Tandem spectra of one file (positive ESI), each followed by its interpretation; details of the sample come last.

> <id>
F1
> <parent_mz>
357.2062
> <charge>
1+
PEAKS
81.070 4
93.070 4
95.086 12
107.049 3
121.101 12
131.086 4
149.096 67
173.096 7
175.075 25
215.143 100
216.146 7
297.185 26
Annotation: Ion formula C22H29O4+; adduct and structure open. Estimated probability 0.99. tR 4.8 min.
Peaks:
297.185 = C20H25O2+ (loss of C2H4O2)
215.143 = C15H19O+ (loss of C7H10O3)
175.075 = C11H11O2+ (loss of C11H18O2)
173.096 = C12H13O+ (loss of C10H16O3)
149.096 = C10H13O+
121.101 = C9H13+
95.086 = C7H11+
93.070 = C7H9+
81.070 = C6H9+

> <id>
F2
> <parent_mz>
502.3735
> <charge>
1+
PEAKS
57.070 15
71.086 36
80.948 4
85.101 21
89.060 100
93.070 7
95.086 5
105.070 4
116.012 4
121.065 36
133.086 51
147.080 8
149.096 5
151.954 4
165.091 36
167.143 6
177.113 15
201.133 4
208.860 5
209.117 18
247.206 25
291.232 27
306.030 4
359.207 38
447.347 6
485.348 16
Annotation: Ion formula C27H52NO7+; adduct and structure open. Estimated probability 1.00. tR 4.8 min.
Peaks:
485.348 = C27H49O7+ (loss of NH3)
359.207 = C18H31O7+ (loss of C9H21N)
247.206 = C17H27O+
209.117 = C12H17O3+
167.143 = C11H19O+
165.091 = C10H13O2+
149.096 = C10H13O+
147.080 = C10H11O+
121.065 = C8H9O+
95.086 = C7H11+
93.070 = C7H9+
85.101 = C6H13+
71.086 = C5H11+
57.070 = C4H9+

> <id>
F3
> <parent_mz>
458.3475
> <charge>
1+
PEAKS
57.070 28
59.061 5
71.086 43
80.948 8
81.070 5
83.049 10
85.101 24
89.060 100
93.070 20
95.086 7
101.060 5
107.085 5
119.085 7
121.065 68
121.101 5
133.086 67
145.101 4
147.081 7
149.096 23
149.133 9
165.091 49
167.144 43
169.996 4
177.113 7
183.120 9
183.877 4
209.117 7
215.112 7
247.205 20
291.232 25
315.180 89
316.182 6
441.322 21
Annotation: Ion formula C25H48NO6+; adduct and structure open. Estimated probability 1.00. tR 4.8 min.
Peaks:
441.322 = C25H45O6+ (loss of NH3)
315.180 = C16H27O6+ (loss of C9H21N)
247.205 = C17H27O+
209.117 = C12H17O3+
167.144 = C11H19O+
165.091 = C10H13O2+
149.133 = C11H17+
149.096 = C10H13O+
147.081 = C10H11O+
145.101 = C11H13+
121.101 = C9H13+
121.065 = C8H9O+
119.085 = C9H11+
107.085 = C8H11+
101.060 = C5H9O2+
95.086 = C7H11+
93.070 = C7H9+
85.101 = C6H13+
83.049 = C5H7O+
81.070 = C6H9+
71.086 = C5H11+
57.070 = C4H9+

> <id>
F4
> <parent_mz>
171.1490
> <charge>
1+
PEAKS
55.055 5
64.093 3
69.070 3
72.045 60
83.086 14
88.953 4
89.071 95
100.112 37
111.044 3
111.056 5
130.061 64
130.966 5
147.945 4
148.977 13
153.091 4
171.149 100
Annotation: C9H19N2O+; most likely C9H18N2O as [M+H]+. No structure assigned. Estimated probability 0.92. tR 4.8 min.
Peaks:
171.149 = precursor
100.112 = C6H14N+ (loss of C3H5NO)
89.071 = C3H9N2O+ (loss of C6H10)
83.086 = C6H11+ (loss of C3H8N2O)
72.045 = C3H6NO+ (loss of C6H13N)
55.055 = C4H7+ (loss of C5H12N2O)

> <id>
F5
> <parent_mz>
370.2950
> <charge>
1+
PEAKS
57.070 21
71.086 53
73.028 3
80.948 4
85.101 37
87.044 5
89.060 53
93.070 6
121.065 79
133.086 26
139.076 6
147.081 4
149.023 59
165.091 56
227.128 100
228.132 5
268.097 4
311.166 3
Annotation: C21H40NO4+; most likely C21H36O4 as [M+NH4]+. No structure assigned. Estimated probability 0.93. tR 4.8 min.
Peaks:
227.128 = C12H19O4+ (loss of C9H21N)
165.091 = C10H13O2+
139.076 = C8H11O2+
121.065 = C8H9O+
93.070 = C7H9+
87.044 = C4H7O2+
85.101 = C6H13+
71.086 = C5H11+
57.070 = C4H9+

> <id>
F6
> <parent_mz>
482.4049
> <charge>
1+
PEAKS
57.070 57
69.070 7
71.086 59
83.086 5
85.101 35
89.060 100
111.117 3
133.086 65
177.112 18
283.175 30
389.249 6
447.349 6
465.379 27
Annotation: C25H56NO7+; most likely C25H52O7 as [M+NH4]+. No structure assigned. Likely class: Organooxygen compounds. Estimated probability 0.99. tR 4.8 min.
Peaks:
465.379 = C25H53O7+ (loss of NH3)
283.175 = C12H27O7+ (loss of C13H29N)
85.101 = C6H13+
83.086 = C6H11+
71.086 = C5H11+
69.070 = C5H9+
57.070 = C4H9+
Chance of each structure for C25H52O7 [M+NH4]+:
30% CCCCCCCCCCCCCOCCOCCOCCOCCOCCOCCO
11% CC(C)CCCCCCCCCCOCCOCCOCCOCCOCCOCCO
59% other

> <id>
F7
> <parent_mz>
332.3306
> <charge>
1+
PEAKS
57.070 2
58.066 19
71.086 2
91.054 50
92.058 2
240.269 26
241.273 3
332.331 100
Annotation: Ion formula C23H42N+; adduct and structure open. Estimated probability 1.00. tR 4.8 min.
Peaks:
332.331 = precursor
240.269 = C16H34N+ (loss of C7H8)
91.054 = C7H7+
58.066 = C3H8N+

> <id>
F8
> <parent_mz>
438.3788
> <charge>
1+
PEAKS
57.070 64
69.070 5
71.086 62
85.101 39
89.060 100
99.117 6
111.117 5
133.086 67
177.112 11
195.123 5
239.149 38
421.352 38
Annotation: C23H52NO6+; most likely C23H48O6 as [M+NH4]+. No structure assigned. Estimated probability 0.99. tR 4.8 min.
Peaks:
421.352 = C23H49O6+ (loss of NH3)
239.149 = C10H23O6+ (loss of C13H29N)
195.123 = C8H19O5+
111.117 = C8H15+
99.117 = C7H15+
85.101 = C6H13+
71.086 = C5H11+
69.070 = C5H9+
57.070 = C4H9+
Chance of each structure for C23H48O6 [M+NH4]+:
30% 2-[2-[2-[2-(2-tridecoxyethoxy)ethoxy]ethoxy]ethoxy]ethanol, CCCCCCCCCCCCCOCCOCCOCCOCCOCCO
70% other

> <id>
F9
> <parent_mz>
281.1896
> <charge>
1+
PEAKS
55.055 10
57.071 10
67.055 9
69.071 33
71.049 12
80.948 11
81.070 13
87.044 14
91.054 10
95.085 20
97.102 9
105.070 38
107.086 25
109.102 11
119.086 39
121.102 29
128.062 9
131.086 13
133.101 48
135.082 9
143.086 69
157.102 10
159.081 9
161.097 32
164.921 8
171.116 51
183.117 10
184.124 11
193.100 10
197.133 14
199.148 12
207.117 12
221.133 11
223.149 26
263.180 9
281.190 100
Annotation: Ion formula C20H25O+; adduct and structure open. Estimated probability 1.00. tR 4.9 min.
Peaks:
281.190 = precursor
263.180 = C20H23+ (loss of H2O)
223.149 = C17H19+ (loss of C3H6O)
221.133 = C17H17+ (loss of C3H8O)
207.117 = C16H15+ (loss of C4H10O)
199.148 = C15H19+ (loss of C5H6O)
197.133 = C15H17+ (loss of C5H8O)
184.124 = C14H16+•
183.117 = C14H15+ (loss of C6H10O)
171.116 = C13H15+ (loss of C7H10O)
161.097 = C11H13O+ (loss of C9H12)
159.081 = C11H11O+ (loss of C9H14)
157.102 = C12H13+ (loss of C8H12O)
143.086 = C11H11+ (loss of C9H14O)
133.101 = C10H13+ (loss of C10H12O)
131.086 = C10H11+ (loss of C10H14O)
128.062 = C10H8+•
121.102 = C9H13+ (loss of C11H12O)
119.086 = C9H11+ (loss of C11H14O)
109.102 = C8H13+ (loss of C12H12O)
107.086 = C8H11+ (loss of C12H14O)
105.070 = C8H9+ (loss of C12H16O)
97.102 = C7H13+ (loss of C13H12O)
95.085 = C7H11+ (loss of C13H14O)
91.054 = C7H7+ (loss of C13H18O)
81.070 = C6H9+
71.049 = C4H7O+
69.071 = C5H9+
67.055 = C5H7+
57.071 = C4H9+
55.055 = C4H7+

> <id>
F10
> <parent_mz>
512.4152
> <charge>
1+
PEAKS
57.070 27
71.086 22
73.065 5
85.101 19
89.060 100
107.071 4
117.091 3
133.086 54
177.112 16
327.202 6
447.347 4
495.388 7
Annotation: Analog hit: Polidocanol | CCCCCCCCCCCCOCCOCCOCCOCCOCCOCCOCCOCCOCCO | [M+NH4]+ | delta -88.0524 | -C4H8O2. Likely C26H54O8, observed as [M+NH4]+. The scaffold is a hypothesis. tR 4.9 min.
Peaks:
495.388 = C26H55O8+ (loss of NH3)
327.202 = C14H31O8+ (loss of C12H27N)
177.112 = C8H17O4+
133.086 = C6H13O3+
117.091 = C6H13O2+
107.071 = C4H11O3+
89.060 = C4H9O2+
85.101 = C6H13+
73.065 = C4H9O+
71.086 = C5H11+
57.070 = C4H9+

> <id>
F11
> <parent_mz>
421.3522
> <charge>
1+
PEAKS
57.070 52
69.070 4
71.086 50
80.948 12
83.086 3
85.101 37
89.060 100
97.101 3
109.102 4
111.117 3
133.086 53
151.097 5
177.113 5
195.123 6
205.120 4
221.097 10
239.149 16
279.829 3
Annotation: C23H49O6+; most likely C23H48O6 as [M+H]+. No structure assigned. Estimated probability 0.97. tR 4.9 min.
Peaks:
239.149 = C10H23O6+ (loss of C13H26)
195.123 = C8H19O5+
151.097 = C6H15O4+
85.101 = C6H13+
71.086 = C5H11+
57.070 = C4H9+
Chance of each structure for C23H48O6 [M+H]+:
48% 2-[2-[2-[2-(2-tridecoxyethoxy)ethoxy]ethoxy]ethoxy]ethanol, CCCCCCCCCCCCCOCCOCCOCCOCCOCCO
52% other

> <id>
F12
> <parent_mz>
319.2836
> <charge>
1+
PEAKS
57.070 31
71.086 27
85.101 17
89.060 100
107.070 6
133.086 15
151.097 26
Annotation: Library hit: Triethylene Glycol Monododecyl Ether; C18H38O4; [M+H]+; CCCCCCCCCCCCOCCOCCOCCO. The spectrum does not place double bonds or branches. tR 5.0 min.
Peaks:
151.097 = C6H15O4+ (loss of C12H24)
107.070 = C4H11O3+
85.101 = C6H13+
71.086 = C5H11+
57.070 = C4H9+

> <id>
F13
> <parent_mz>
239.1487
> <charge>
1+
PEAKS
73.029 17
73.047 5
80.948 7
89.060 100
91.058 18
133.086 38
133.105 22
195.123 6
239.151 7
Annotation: Ion formula C10H23O6+; adduct and structure open. Possibly formed in the source. Estimated probability 0.99. tR 5.0 min.
Peaks:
239.151 = precursor
195.123 = C8H19O5+ (loss of C2H4O)
133.086 = C6H13O3+ (loss of C4H10O3)
89.060 = C4H9O2+ (loss of C6H14O4)
73.029 = C3H5O2+ (loss of C7H18O4)

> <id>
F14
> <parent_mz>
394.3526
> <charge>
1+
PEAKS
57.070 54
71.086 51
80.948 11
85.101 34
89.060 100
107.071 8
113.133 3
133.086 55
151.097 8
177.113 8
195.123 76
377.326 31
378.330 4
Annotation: C21H48NO5+; most likely C21H44O5 as [M+NH4]+. No structure assigned. Estimated probability 0.99. tR 5.0 min.
Peaks:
377.326 = C21H45O5+ (loss of NH3)
195.123 = C8H19O5+ (loss of C13H29N)
151.097 = C6H15O4+
107.071 = C4H11O3+
85.101 = C6H13+
71.086 = C5H11+
57.070 = C4H9+
Chance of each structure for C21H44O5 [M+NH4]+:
30% 2-[2-[2-(2-tridecoxyethoxy)ethoxy]ethoxy]ethanol, CCCCCCCCCCCCCOCCOCCOCCOCCO
5% 2-[2-[2-[2-(11-methyldodecoxy)ethoxy]ethoxy]ethoxy]ethanol, CC(C)CCCCCCCCCCOCCOCCOCCOCCO
65% other

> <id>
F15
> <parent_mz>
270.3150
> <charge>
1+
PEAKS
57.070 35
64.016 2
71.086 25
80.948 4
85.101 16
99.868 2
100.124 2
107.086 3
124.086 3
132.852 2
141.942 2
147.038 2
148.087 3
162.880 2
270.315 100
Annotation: Ion formula C18H40N+; adduct and structure open. Estimated probability 1.00. tR 5.1 min.
Peaks:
270.315 = precursor
85.101 = C6H13+ (loss of C12H27N)
71.086 = C5H11+ (loss of C13H29N)
57.070 = C4H9+

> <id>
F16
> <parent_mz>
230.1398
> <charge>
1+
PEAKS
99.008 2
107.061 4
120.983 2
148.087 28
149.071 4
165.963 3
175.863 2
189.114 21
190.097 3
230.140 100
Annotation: Ion formula C12H16N5+; adduct and structure open. Estimated probability 0.94. tR 5.1 min.
Peaks:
230.140 = precursor
189.114 = C10H13N4+ (loss of C2H3N)
148.087 = C8H10N3+ (loss of C4H6N2)
107.061 = C6H7N2+ (loss of C6H9N3)

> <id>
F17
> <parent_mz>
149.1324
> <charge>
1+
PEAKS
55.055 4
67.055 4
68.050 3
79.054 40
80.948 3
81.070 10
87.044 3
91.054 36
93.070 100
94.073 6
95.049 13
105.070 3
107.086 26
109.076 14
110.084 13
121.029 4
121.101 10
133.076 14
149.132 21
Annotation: Ion formula C11H17+; adduct and structure open. Estimated probability 0.99. tR 5.1 min.
Peaks:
149.132 = precursor
121.101 = C9H13+ (loss of C2H4)
107.086 = C8H11+ (loss of C3H6)
93.070 = C7H9+ (loss of C4H8)
91.054 = C7H7+ (loss of C4H10)
81.070 = C6H9+ (loss of C5H8)
79.054 = C6H7+ (loss of C5H10)

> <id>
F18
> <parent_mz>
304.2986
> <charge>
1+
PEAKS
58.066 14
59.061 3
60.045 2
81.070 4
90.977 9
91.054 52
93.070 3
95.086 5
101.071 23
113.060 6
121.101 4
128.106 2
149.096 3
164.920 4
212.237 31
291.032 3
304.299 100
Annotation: Benzododecinium, CCCCCCCCCCCC[N+](C)(C)Cc1ccccc1 or a close isomer (C21H38N, [M]+). Estimated probability 0.97. tR 5.1 min.
Peaks:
304.299 = precursor
212.237 = C14H30N+ (loss of C7H8)
121.101 = C9H13+ (loss of C12H25N)
95.086 = C7H11+
93.070 = C7H9+
91.054 = C7H7+
81.070 = C6H9+
58.066 = C3H8N+
Chance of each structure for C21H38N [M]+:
97% Benzododecinium, CCCCCCCCCCCC[N+](C)(C)Cc1ccccc1
3% other

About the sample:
Source given for the study: environmental samples
Instrument: Q Exactive
Study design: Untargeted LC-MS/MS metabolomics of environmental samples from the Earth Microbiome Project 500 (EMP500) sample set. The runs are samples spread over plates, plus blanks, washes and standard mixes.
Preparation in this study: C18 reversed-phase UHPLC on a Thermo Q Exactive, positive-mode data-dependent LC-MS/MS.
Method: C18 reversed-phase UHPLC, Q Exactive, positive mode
Study: EMP 500 Metabolomics
Keywords: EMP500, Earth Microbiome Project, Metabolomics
